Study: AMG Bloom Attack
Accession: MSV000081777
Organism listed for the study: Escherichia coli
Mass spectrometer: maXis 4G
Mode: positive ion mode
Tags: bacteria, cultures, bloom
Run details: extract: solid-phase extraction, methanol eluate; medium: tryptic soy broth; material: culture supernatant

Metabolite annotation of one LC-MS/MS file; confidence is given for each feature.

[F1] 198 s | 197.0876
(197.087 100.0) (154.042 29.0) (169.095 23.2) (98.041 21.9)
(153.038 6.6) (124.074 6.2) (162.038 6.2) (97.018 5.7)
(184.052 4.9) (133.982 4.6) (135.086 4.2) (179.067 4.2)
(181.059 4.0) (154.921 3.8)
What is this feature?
No annotation.

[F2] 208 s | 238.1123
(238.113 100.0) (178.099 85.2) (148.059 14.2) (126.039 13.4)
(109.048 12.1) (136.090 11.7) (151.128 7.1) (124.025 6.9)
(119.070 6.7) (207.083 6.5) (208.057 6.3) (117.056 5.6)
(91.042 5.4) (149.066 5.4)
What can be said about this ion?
No annotation.

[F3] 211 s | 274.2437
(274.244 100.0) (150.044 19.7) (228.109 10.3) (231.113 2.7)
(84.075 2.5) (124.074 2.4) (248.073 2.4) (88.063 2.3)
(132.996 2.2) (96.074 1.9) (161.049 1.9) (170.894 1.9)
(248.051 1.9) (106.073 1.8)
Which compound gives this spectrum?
Unknown.

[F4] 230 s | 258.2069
(132.102 100.0)[C6H14NO2+ loss of C8H14O] (86.096 72.3)[C5H12N+ loss of C9H16O3] (127.111 30.5)[C8H15O+ loss of C6H13NO2] (109.100 10.1)[C8H13+ loss of C6H15NO3]
(133.105 9.9) (212.200 5.2)[C13H26NO+ loss of CH2O2] (258.205 2.6)[C14H28NO3+ precursor] (186.085 2.4)
(155.113 2.4) (120.081 2.3) (236.121 2.3) (142.020 2.2)
(183.176 2.2) (197.124 2.2)
Annotation?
Ion C14H28NO3+, likely [M+H]+ of C14H27NO3; structure open. Class: Carboxylic acids and derivatives. Estimated probability 0.98.
Ranked candidates for C14H27NO3 [M+H]+: Leu-C8:0, CCCCCCCC(=O)NC(CC(C)C)C(=O)O (0.14); 3-methyl-2-(octanoylamino)pentanoic acid, CCCCCCCC(=O)NC(C(=O)O)C(C)CC (in silico) (0.06); none of these (0.80)

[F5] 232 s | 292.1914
(166.086 100.0)[C9H12NO2+ (*NC(Cc1ccccc1)C(=O)O)] (120.081 88.4)[C8H10N+ phenylalanine immonium] (127.111 12.9)[C8H15O+ (*C(=O)CCCCCCC)] (121.084 6.8)
(167.088 4.1) (103.053 3.6)[C8H7+ loss of C9H19NO3] (109.099 3.3)[C8H13+ loss of C9H13NO3] (250.035 2.0)
Identity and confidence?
Putatively Phe-C8:0 (C17H25NO3, [M+H]+): CCCCCCCC(=O)NC(Cc1ccccc1)C(=O)O

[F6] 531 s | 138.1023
(138.103 100.0)[C7H12N3+ precursor] (122.082 14.2) (83.046 6.2) (97.078 5.2)
(95.060 4.7)[C5H7N2+ loss of C2H5N] (111.092 4.5)[C6H11N2+ loss of HCN] (109.071 4.1) (121.055 3.9)
(121.076 3.9)[C7H9N2+ loss of NH3] (123.065 3.7)
What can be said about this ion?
Composition C7H12N3+; not identified further. Estimated probability 0.91.

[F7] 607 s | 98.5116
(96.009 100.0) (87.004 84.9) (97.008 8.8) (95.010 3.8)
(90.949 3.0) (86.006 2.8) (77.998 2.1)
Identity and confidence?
No annotation.

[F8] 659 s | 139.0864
(139.086 100.0)[C7H11N2O+ precursor] (121.075 31.6)[C7H9N2+ loss of H2O] (109.073 10.1) (125.961 3.6)
(110.059 3.0)[C6H8NO+ loss of CH3N] (111.028 2.9) (110.088 2.3) (116.024 2.3)
(123.022 2.3) (114.984 2.2) (130.971 2.1) (97.081 2.0)
(122.056 2.0) (96.059 1.7)
What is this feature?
Ion C7H11N2O+, likely [M+H]+ of C7H10N2O; structure open. Estimated probability 0.91.
Ranked candidates for C7H10N2O [M+H]+: 5,6-diaminobicyclo[2.2.1]hepta-2,4-dien-1-ol, NC1=C2C=CC(O)(C2)C1N (0.07); (5-cyclopropyl-1H-imidazol-2-yl)methanol, OCc1ncc(C2CC2)[nH]1 (0.04); 3-(2-methyl-1H-imidazol-5-yl)prop-2-en-1-ol, Cc1ncc(C=CCO)[nH]1 (0.04); none of these (0.85)

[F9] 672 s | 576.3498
(576.350 100.0)[C28H46N7O6+ precursor] (326.209 98.9) (251.153 95.8)[C17H19N2+] (110.072 93.9)
(183.151 54.7) (461.291 46.1) (211.145 45.6) (223.150 41.4)[C6H19N6O3+]
(178.135 37.5) (116.071 29.7)[C5H10NO2+] (439.299 25.6)[C21H39N6O4+ loss of C7H7NO2] (138.067 24.2)[C6H8N3O+]
(327.205 23.9) (252.155 18.6)
Identity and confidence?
Ion C28H46N7O6+, likely [M+H]+ of C28H45N7O6; structure open. Class: Polypeptides. Estimated probability 0.92.
Ranked candidates for C28H45N7O6 [M+H]+: CC(C)CC(NC(=O)C1CCCN1C(=O)C(CC(C)C)NC(=O)C(N)Cc1cnc[nH]1)C(=O)N1CCCC1C(=O)O (0.13); CCC(C)C(NC(=O)C1CCCN1C(=O)C(NC(=O)C(N)Cc1cnc[nH]1)C(C)CC)C(=O)N1CCCC1C(=O)O (in silico) (0.04); CCC(C)C(NC(=O)C(N)Cc1cnc[nH]1)C(=O)N1CCCC1C(=O)NC(CC(C)C)C(=O)N1CCCC1C(=O)O (in silico) (0.03); none of these (0.80)
